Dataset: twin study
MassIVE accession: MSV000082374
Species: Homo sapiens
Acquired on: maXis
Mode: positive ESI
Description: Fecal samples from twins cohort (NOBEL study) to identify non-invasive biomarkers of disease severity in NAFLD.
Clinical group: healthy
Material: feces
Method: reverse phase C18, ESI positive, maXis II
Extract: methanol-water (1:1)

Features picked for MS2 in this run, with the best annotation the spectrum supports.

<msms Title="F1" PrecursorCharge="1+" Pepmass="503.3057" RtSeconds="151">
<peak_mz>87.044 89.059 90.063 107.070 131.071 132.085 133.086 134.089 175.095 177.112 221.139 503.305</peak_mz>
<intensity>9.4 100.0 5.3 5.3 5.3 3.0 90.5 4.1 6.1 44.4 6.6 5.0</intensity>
<ann>"C4H7O2+" "C4H9O2+" "" "C4H11O3+" "C6H11O3+" "" "C6H13O3+" "" "C8H15O4+" "C8H17O4+" "C10H21O5+" "precursor"</ann>
</msms>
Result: [M+H]+ of undecaethylene glycol (C22H46O12); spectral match. C(COCCOCCOCCOCCOCCO)OCCOCCOCCOCCOCCO Regioisomers cannot be ruled out by MS2. Belongs to Organic oxygen compounds / Organooxygen compounds.

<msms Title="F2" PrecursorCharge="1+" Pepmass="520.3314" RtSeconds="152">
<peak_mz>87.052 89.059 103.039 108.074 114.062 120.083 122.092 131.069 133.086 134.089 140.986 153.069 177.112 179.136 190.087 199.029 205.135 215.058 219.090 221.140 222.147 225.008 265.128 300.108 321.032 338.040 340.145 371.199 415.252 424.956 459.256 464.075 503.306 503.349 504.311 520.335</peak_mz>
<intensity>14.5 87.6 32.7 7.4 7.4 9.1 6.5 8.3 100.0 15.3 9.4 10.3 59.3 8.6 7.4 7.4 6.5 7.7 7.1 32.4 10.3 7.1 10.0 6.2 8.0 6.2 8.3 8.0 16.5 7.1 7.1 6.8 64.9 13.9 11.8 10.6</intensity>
<ann>"" "C4H9O2+" "C4H7O3+" "" "" "" "" "C6H11O3+" "C6H13O3+" "" "" "C12H9+" "C8H17O4+" "" "C11H12NO2+" "" "" "" "" "C13H19NO2+•" "C13H20NO2+" "" "C11H21O7+" "" "" "" "" "" "C18H39O10+ loss of C4H11NO2" "" "" "" "C22H47O12+ loss of NH3" "" "" "precursor"</ann>
</msms>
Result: Composition C22H50NO12+; not identified further. Class: Organooxygen compounds.

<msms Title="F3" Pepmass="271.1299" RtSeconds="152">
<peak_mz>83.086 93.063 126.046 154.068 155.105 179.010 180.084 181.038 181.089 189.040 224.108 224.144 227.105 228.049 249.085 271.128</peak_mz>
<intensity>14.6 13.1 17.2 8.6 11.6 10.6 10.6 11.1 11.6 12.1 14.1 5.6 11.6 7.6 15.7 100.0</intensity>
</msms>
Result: Not annotated.

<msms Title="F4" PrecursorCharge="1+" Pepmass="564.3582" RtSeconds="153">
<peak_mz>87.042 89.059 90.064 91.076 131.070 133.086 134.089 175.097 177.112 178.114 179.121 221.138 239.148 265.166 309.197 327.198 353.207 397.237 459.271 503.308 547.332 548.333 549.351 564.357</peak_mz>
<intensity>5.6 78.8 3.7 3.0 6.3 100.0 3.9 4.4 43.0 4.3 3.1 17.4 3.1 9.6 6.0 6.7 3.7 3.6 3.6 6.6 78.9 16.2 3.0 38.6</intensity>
<ann>"" "C4H9O2+" "" "C4H11O2+" "C6H11O3+" "C6H13O3+" "" "" "C8H17O4+" "" "" "C10H21O5+" "" "" "" "" "" "" "" "" "C24H51O13+ loss of NH3" "" "" "precursor"</ann>
</msms>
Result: C24H50O13, [M+NH4]+: dodecaethylene glycol or an isomer (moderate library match). OCCOCCOCCOCCOCCOCCOCCOCCOCCOCCOCCOCCO. (Organic oxygen compounds > Organooxygen compounds)

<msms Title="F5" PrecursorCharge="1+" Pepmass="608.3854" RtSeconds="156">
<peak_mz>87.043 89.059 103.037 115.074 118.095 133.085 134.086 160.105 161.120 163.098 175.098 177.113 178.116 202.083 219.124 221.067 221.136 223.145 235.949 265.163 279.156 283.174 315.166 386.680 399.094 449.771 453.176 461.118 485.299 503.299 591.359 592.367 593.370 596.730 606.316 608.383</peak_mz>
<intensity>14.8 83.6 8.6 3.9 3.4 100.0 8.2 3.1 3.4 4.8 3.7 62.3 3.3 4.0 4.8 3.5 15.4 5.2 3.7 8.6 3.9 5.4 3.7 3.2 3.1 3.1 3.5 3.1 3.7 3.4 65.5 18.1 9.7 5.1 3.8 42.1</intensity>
<ann>"C4H7O2+" "C4H9O2+" "" "" "" "C6H13O3+" "" "" "" "" "" "C8H17O4+" "" "" "" "" "C10H21O5+" "" "" "C12H25O6+" "" "" "" "" "" "" "" "" "" "" "" "" "" "" "" "precursor"</ann>
</msms>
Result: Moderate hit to HO-PEG13-OH, OCCOCCOCCOCCOCCOCCOCCOCCOCCOCCOCCOCCOCCO; C26H54O14 as [M+NH4]+. The formula is firmer than the structure.

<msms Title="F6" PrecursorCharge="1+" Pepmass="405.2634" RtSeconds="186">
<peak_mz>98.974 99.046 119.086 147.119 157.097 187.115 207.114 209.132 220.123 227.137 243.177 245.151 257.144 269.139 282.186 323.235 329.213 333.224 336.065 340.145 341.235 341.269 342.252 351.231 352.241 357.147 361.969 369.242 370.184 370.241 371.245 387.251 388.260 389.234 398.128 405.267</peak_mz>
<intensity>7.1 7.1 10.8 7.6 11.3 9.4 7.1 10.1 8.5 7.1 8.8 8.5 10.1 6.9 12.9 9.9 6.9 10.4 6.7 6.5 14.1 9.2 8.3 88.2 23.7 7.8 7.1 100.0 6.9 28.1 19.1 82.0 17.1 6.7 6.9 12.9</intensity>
<ann>"" "" "" "" "" "" "" "C16H17+ loss of C8H20O5" "" "" "" "C16H21O2+ loss of C8H16O3" "" "C14H21O5+ loss of C10H16" "" "C23H31O+ loss of CH6O4" "" "" "" "" "" "" "" "C24H31O2+ loss of 3 H2O" "" "" "" "C24H33O3+ loss of 2 H2O" "" "" "" "C24H35O4+ loss of H2O" "C24H36O4+•" "" "" ""</ann>
</msms>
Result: Composition C24H37O5+; not identified further. Class: Steroids and steroid derivatives.
Possible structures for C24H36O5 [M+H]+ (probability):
- 0.04 3alpha,12alpha-Dihydroxy-6-oxo-5beta-chol-7-en-24-oic Acid, CC(CCC(=O)O)C1CCC2C3=CC(=O)C4CC(O)CCC4(C)C3CC(O)C21C
- 0.04 2beta,3beta-Dihydroxy-6-oxo-5alpha-chol-7-en-24-oic acid, CC(CCC(=O)O)C1CCC2C3=CC(=O)C4CC(O)C(O)CC4(C)C3CCC21C
- 0.04 3alpha-Hydroxy-1,7-dioxo-5beta-cholan-24-oic Acid, CC(CCC(=O)O)C1CCC2C3C(=O)CC4CC(O)CC(=O)C4(C)C3CCC12C
- 0.88 none of these

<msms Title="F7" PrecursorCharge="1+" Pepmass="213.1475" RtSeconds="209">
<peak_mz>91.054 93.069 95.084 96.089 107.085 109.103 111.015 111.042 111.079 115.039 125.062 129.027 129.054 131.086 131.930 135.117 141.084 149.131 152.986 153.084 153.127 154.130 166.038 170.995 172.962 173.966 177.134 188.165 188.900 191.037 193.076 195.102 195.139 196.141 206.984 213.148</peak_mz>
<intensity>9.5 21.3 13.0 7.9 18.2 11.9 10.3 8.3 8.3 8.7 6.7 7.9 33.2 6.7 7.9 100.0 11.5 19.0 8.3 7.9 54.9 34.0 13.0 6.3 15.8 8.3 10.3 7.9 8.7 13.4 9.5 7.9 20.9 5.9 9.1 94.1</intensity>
<ann>"C7H7+ loss of C5H14O3" "C7H9+ loss of C5H12O3" "C7H11+ loss of C5H10O3" "" "C8H11+ loss of C4H10O3" "" "" "" "C7H11O+ loss of C5H10O2" "C5H7O3+ loss of C7H14" "" "" "C6H9O3+ loss of C6H12" "C10H11+ loss of C2H10O3" "" "C10H15+ loss of C2H6O3" "" "C11H17+ loss of CH2O2 + H2O" "" "" "C10H17O+ loss of C2H4O2" "" "" "" "" "" "" "" "" "" "" "" "" "" "" "precursor"</ann>
</msms>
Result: Composition C12H21O3+; not identified further.

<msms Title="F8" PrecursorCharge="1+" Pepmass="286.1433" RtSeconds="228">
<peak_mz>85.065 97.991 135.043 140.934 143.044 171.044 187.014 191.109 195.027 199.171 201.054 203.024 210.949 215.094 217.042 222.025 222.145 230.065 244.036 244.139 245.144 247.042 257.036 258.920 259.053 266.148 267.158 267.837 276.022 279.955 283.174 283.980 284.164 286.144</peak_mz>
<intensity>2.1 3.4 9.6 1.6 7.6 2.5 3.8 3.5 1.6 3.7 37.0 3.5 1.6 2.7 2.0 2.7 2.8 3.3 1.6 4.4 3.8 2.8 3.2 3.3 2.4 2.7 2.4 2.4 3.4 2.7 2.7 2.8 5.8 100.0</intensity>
<ann>"C5H9O+" "" "C8H7O2+ loss of C9H13NO" "" "" "C11H7O2+ loss of C6H13NO" "" "" "" "" "C12H9O3+ loss of C5H11N" "" "" "" "" "" "" "" "" "" "" "" "" "" "" "" "" "" "" "" "" "" "" "precursor"</ann>
</msms>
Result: Composition C17H20NO3+; not identified further. Class: Benzodioxoles.

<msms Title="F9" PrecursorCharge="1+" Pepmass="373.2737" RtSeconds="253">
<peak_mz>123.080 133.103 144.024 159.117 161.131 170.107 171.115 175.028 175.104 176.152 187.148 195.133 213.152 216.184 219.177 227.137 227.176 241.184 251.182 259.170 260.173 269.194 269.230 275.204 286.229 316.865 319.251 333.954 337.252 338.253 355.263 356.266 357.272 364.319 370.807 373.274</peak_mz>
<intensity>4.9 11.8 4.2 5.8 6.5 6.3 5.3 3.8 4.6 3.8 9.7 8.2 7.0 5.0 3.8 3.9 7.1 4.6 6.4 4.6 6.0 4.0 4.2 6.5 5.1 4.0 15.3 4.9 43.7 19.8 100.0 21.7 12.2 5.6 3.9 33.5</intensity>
<ann>"C8H11O+" "" "" "C12H15+" "C12H17+" "" "" "" "" "" "C14H19+ loss of C10H18O3" "" "" "" "" "" "" "" "" "C17H23O2+ loss of C7H14O" "" "" "" "" "" "" "" "" "C24H33O+ loss of 2 H2O" "" "C24H35O2+ loss of H2O" "" "" "" "" "precursor"</ann>
</msms>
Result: Composition C24H37O3+; not identified further.

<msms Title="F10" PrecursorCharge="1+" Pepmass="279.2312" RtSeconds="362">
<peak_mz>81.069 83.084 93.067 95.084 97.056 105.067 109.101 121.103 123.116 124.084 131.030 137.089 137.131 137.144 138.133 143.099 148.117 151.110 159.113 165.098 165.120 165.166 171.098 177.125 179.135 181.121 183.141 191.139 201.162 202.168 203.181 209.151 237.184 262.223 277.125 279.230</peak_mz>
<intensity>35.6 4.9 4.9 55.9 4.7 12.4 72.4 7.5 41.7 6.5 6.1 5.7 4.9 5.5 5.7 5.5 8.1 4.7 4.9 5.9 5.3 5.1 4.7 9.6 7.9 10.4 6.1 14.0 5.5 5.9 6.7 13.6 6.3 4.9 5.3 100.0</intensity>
<ann>"C6H9+ loss of C12H22O2" "" "" "C7H11+ loss of C11H20O2" "" "" "C8H13+ loss of C10H18O2" "" "C9H15+ loss of C9H16O2" "" "" "" "C10H17+ loss of C8H14O2" "" "" "" "" "" "" "" "" "" "" "" "" "C11H17O2+ loss of C7H14" "" "" "" "" "" "" "C15H25O2+ loss of C3H6" "" "" "precursor"</ann>
</msms>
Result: Composition C18H31O2+; not identified further.
